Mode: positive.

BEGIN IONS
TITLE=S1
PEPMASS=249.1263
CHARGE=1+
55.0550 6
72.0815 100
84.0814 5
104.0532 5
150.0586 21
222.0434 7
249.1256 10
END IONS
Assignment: C10H20N2O3S, [M+H]+, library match (level 2). SMILES CSCCC(NC(=O)C(N)C(C)C)C(=O)O. Class: Organic acids and derivatives / Carboxylic acids and derivatives. Retention time: 32 s.
Peak assignments: 55.0550 C4H7+; 72.0815 C4H10N+ valine immonium; 84.0814 C5H10N+; 104.0532 C4H10NS+; 150.0586 C5H12NO2S+ (piece *NC(CCSC)C(=O)O); 249.1256 C10H21N2O3S+ (precursor)

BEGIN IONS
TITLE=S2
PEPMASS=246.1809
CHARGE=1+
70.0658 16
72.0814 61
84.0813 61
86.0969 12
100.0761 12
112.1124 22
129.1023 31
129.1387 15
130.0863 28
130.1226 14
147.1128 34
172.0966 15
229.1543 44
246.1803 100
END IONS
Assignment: Likely formula C11H23N3O3 ([M+H]+, ion C11H24N3O3+). Class: Carboxylic acids and derivatives. (p = 0.96). Retention time: 16 s.
Chance of each structure for C11H23N3O3 [M+H]+: N8-succinylspermidine, NCCCNCCCCNC(=O)CCC(=O)O 0.45; other 0.55
Peak assignments: 70.0658 C4H8N+; 72.0814 C4H10N+; 84.0813 C5H10N+; 86.0969 C5H12N+; 100.0761 C5H10NO+; 112.1124 C7H14N+; 129.1023 C6H13N2O+; 129.1387 C7H17N2+; 130.0863 C6H12NO2+; 130.1226 C7H16NO+; 147.1128 C6H15N2O2+; 172.0966 C8H14NO3+; 229.1543 C11H21N2O3+; 246.1803 C11H24N3O3+ (precursor)

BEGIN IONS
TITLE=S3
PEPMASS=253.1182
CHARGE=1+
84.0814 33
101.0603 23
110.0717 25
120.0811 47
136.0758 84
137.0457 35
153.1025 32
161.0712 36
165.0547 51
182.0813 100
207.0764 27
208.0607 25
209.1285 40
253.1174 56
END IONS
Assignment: Likely formula C12H16N2O4 ([M+H]+, ion C12H17N2O4+). (p = 0.90). Retention time: 26 s.
Chance of each structure for C12H16N2O4 [M+H]+: CC(N)C(=O)NC(Cc1ccc(O)cc1)C(=O)O 0.30; H-Beta-Ala-Tyr-OH, NCCC(=O)NC(Cc1ccc(O)cc1)C(=O)O 0.09; CNCC(=O)NC(Cc1ccc(O)cc1)C(=O)O 0.06; other 0.55
Peak assignments: 84.0814 C5H10N+; 101.0603 C5H9O2+; 120.0811 C8H10N+; 136.0758 C8H10NO+; 153.1025 C8H13N2O+; 161.0712 C9H9N2O+; 165.0547 C9H9O3+; 182.0813 C9H12NO3+; 207.0764 C10H11N2O3+; 208.0607 C10H10NO4+; 209.1285 C11H17N2O2+; 253.1174 C12H17N2O4+ (precursor)

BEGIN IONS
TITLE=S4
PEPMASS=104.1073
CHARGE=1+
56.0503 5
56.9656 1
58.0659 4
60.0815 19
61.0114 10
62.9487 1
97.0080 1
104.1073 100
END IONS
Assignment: Ion formula C5H14NO+; adduct and structure open. Class: Organonitrogen compounds. (p = 0.98). Retention time: 18 s.
Peak assignments: 56.0503 C3H6N+; 58.0659 C3H8N+; 60.0815 C3H10N+; 104.1073 C5H14NO+ (precursor)

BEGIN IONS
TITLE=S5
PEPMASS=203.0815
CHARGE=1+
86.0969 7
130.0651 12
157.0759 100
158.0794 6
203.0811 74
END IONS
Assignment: Ion formula C11H11N2O2+; adduct and structure open. (p = 1.00). Retention time: 116 s.
Peak assignments: 130.0651 C9H8N+; 157.0759 C10H9N2+; 203.0811 C11H11N2O2+ (precursor)

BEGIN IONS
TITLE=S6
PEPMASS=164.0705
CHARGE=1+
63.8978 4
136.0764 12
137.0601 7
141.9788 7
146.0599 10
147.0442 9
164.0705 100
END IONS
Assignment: Ion formula C9H10NO2+; adduct and structure open. (p = 0.99). Retention time: 74 s.
Peak assignments: 136.0764 C8H10NO+; 137.0601 C8H9O2+; 146.0599 C9H8NO+; 147.0442 C9H7O2+; 164.0705 C9H10NO2+ (precursor)

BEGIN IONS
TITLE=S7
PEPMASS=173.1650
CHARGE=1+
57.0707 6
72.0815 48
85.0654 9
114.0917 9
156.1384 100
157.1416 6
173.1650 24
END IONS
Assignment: Likely formula C9H20N2O ([M+H]+, ion C9H21N2O+). Class: Carboximidic acids and derivatives. (p = 0.99). Retention time: 36 s.
Peak assignments: 57.0707 C4H9+; 72.0815 C4H10N+; 85.0654 C5H9O+; 114.0917 C6H12NO+; 156.1384 C9H18NO+; 173.1650 C9H21N2O+ (precursor)

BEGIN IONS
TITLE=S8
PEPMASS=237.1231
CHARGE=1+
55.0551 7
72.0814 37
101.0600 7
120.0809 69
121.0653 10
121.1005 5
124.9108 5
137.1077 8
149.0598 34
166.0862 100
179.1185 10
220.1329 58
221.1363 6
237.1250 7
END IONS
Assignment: Likely formula C12H16N2O3 ([M+H]+, ion C12H17N2O3+). Class: Carboxylic acids and derivatives. (p = 0.99). Retention time: 51 s.
Chance of each structure for C12H16N2O3 [M+H]+: Ala-phe, CC(N)C(=O)NC(Cc1ccccc1)C(=O)O 0.16; beta-Ala-Phe, NCCC(=O)NC(Cc1ccccc1)C(=O)O 0.10; 2-[[2-(methylamino)acetyl]amino]-3-phenylpropanoic acid, CNCC(=O)NC(Cc1ccccc1)C(=O)O (in silico) 0.03; other 0.71
Peak assignments: 55.0551 C4H7+; 72.0814 C4H10N+; 101.0600 C5H9O2+; 120.0809 C8H10N+; 121.0653 C8H9O+; 121.1005 C9H13+; 137.1077 C8H13N2+; 149.0598 C9H9O2+; 166.0862 C9H12NO2+; 179.1185 C10H15N2O+; 237.1250 C12H17N2O3+ (precursor)

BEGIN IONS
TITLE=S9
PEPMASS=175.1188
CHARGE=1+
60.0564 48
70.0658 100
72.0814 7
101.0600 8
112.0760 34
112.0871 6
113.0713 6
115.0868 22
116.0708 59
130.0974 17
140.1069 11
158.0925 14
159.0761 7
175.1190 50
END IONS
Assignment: Ion formula C6H15N4O2+; adduct and structure open. Class: Carboxylic acids and derivatives. Possibly formed in the source. (p = 1.00). Retention time: 16 s.
Peak assignments: 70.0658 C4H8N+; 72.0814 C4H10N+; 112.0871 C5H10N3+; 113.0713 C5H9N2O+; 115.0868 C5H11N2O+; 116.0708 C5H10NO2+; 130.0974 C5H12N3O+; 158.0925 C6H12N3O2+; 175.1190 C6H15N4O2+ (precursor)

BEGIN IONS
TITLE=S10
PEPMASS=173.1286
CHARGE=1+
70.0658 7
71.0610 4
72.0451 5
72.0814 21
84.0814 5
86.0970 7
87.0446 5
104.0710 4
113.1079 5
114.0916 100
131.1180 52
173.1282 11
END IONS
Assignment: [M+H]+ of N-(4-acetamidobutyl)acetamide (C8H16N2O2); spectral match. CC(=O)NCCCCNC(C)=O. Compound class: Organic acids and derivatives / Carboxylic acids and derivatives. Retention time: 27 s.
Peak assignments: 70.0658 C4H8N+; 71.0610 C3H7N2+; 72.0451 C3H6NO+; 72.0814 C4H10N+; 84.0814 C5H10N+; 86.0970 C5H12N+; 87.0446 C4H7O2+; 104.0710 C4H10NO2+; 113.1079 C6H13N2+; 114.0916 C6H12NO+ (piece *CCCCNC(C)=O); 131.1180 C6H15N2O+; 173.1282 C8H17N2O2+ (precursor)

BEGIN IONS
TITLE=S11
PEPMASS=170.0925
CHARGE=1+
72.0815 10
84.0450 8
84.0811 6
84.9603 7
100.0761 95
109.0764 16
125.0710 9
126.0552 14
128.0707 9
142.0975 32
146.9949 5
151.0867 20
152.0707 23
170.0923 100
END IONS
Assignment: Likely formula C7H11N3O2 ([M+H]+, ion C7H12N3O2+). (p = 0.93). Retention time: 23 s.
Chance of each structure for C7H11N3O2 [M+H]+: 5-ethyl-2-imino-5-methyl-1,3-diazinane-4,6-dione, CCC1(C)C(=O)NC(=N)NC1=O 0.25; other 0.75
Peak assignments: 72.0815 C4H10N+; 84.0450 C4H6NO+; 84.0811 C5H10N+; 100.0761 C5H10NO+; 109.0764 C6H9N2+; 125.0710 C6H9N2O+; 126.0552 C6H8NO2+; 128.0707 C6H10NO2+; 142.0975 C6H12N3O+; 170.0923 C7H12N3O2+ (precursor)

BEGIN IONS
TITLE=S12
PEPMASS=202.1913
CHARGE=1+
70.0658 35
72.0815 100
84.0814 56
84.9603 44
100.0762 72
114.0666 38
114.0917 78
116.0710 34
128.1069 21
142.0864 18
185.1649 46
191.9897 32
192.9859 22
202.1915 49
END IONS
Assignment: Likely formula C10H23N3O ([M+H]+, ion C10H24N3O+). (p = 0.94). Retention time: 20 s.
Chance of each structure for C10H23N3O [M+H]+: N-[4-(4-aminobutylamino)butyl]acetamide, CC(=O)NCCCCNCCCCN 0.19; N-[3-(4-aminobutylamino)propyl]propanamide, CCC(=O)NCCCNCCCCN (in silico) 0.09; other 0.72
Peak assignments: 70.0658 C4H8N+; 72.0815 C4H10N+; 84.0814 C5H10N+; 100.0762 C5H10NO+; 114.0917 C6H12NO+; 128.1069 C7H14NO+; 185.1649 C10H21N2O+; 202.1915 C10H24N3O+ (precursor)

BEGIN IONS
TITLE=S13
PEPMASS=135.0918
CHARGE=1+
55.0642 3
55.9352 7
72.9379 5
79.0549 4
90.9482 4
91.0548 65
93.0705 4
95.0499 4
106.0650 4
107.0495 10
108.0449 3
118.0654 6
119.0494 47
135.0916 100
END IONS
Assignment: Ion formula C8H11N2+; adduct and structure open. (p = 0.99). Retention time: 33 s.
Peak assignments: 79.0549 C6H7+; 91.0548 C7H7+; 93.0705 C7H9+; 106.0650 C7H8N+; 118.0654 C8H8N+; 135.0916 C8H11N2+ (precursor)

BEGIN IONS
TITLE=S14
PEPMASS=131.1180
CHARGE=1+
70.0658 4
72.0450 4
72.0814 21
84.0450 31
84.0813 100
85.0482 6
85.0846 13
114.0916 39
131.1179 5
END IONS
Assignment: Ion formula C6H15N2O+; adduct and structure open. Possibly formed in the source. (p = 1.00). Retention time: 17 s.
Peak assignments: 70.0658 C4H8N+; 72.0450 C3H6NO+; 72.0814 C4H10N+; 84.0813 C5H10N+; 114.0916 C6H12NO+; 131.1179 C6H15N2O+ (precursor)

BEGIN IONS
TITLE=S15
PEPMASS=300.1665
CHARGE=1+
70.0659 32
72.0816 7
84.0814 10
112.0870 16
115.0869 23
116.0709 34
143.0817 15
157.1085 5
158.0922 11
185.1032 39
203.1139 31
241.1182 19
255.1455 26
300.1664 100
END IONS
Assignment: Likely formula C12H21N5O4 ([M+H]+, ion C12H22N5O4+). (p = 0.97). Retention time: 24 s.
Chance of each structure for C12H21N5O4 [M+H]+: N=C(N)NCCCC(NC=O)C(=O)N1CCCC1C(=O)O (in silico) 0.15; other 0.85
Peak assignments: 70.0659 C4H8N+; 72.0816 C4H10N+; 84.0814 C5H10N+; 112.0870 C5H10N3+; 115.0869 C5H11N2O+; 116.0709 C5H10NO2+; 143.0817 C6H11N2O2+; 157.1085 C6H13N4O+; 158.0922 C6H12N3O2+; 185.1032 C7H13N4O2+; 203.1139 C7H15N4O3+; 241.1182 C11H17N2O4+; 255.1455 C11H19N4O3+; 300.1664 C12H22N5O4+ (precursor)

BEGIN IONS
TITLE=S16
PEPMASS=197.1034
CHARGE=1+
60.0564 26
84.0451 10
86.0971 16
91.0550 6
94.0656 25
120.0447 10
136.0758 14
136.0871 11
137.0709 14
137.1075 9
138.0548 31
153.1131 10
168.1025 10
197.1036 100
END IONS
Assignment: Best ion formula, uncertain: C8H13N4O2+. (p = 0.75). Retention time: 34 s.
Peak assignments: 84.0451 C4H6NO+; 86.0971 C5H12N+; 94.0656 C6H8N+; 120.0447 C7H6NO+; 136.0871 C7H10N3+; 137.0709 C7H9N2O+; 138.0548 C7H8NO2+; 153.1131 C7H13N4+; 197.1036 C8H13N4O2+ (precursor)

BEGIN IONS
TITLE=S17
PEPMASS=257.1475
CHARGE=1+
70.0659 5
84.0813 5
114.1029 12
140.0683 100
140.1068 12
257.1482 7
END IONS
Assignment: Ion formula C10H22N2NaO4+; adduct and structure open. (p = 0.97). Retention time: 34 s.
Peak assignments: 70.0659 C4H8N+; 84.0813 C5H10N+; 140.0683 C5H11NNaO2+; 140.1068 C8H14NO+; 257.1482 C10H22N2NaO4+ (precursor)

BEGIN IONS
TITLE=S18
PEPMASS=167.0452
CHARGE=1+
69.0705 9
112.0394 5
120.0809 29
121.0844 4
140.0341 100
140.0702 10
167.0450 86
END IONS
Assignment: Likely formula C7H6N2O3 ([M+H]+, ion C7H7N2O3+). Class: Pyridines and derivatives. (p = 1.00). Retention time: 39 s.
Peak assignments: 112.0394 C5H6NO2+; 140.0341 C6H6NO3+; 167.0450 C7H7N2O3+ (precursor)

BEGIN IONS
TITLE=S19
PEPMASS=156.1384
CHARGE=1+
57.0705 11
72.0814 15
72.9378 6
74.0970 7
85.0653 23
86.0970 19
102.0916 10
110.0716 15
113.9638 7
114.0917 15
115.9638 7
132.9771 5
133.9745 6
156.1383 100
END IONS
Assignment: Ion formula C9H18NO+; adduct and structure open. (p = 1.00). Retention time: 38 s.
Peak assignments: 57.0705 C4H9+; 72.0814 C4H10N+; 74.0970 C4H12N+; 85.0653 C5H9O+; 86.0970 C5H12N+; 102.0916 C5H12NO+; 114.0917 C6H12NO+; 156.1383 C9H18NO+ (precursor)

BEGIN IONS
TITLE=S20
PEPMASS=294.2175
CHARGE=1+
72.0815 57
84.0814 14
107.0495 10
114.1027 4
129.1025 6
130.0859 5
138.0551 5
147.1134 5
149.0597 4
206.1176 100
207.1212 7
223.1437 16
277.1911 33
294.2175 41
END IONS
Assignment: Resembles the [M+H]+ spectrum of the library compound (NCCCCNCCCNC(=O)C=Cc1ccccc1, m/z 276.2070); the precursor differs by +H2O. That gives C16H28N3O2+. The scaffold is a hypothesis. Retention time: 23 s.
Peak assignments: 72.0815 C4H10N+; 149.0597 C9H9O2+; 206.1176 C12H16NO2+; 223.1437 C12H19N2O2+; 277.1911 C16H25N2O2+; 294.2175 C16H28N3O2+ (precursor)

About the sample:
Organism or sample type: Rattus norvegicus
Acquired on: Q Exactive
Strain: Sprague Dawley
Material: feces
Treatment: control diet
Latitude and longitude as deposited: 42.06 N, 87.67 W
Sleep: ad libitum
Method: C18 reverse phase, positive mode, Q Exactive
Extract: methanol-water methanol-water (1:1)
Time: time point 3
Data set: ONR Primary - Stool and Plasma
Keywords: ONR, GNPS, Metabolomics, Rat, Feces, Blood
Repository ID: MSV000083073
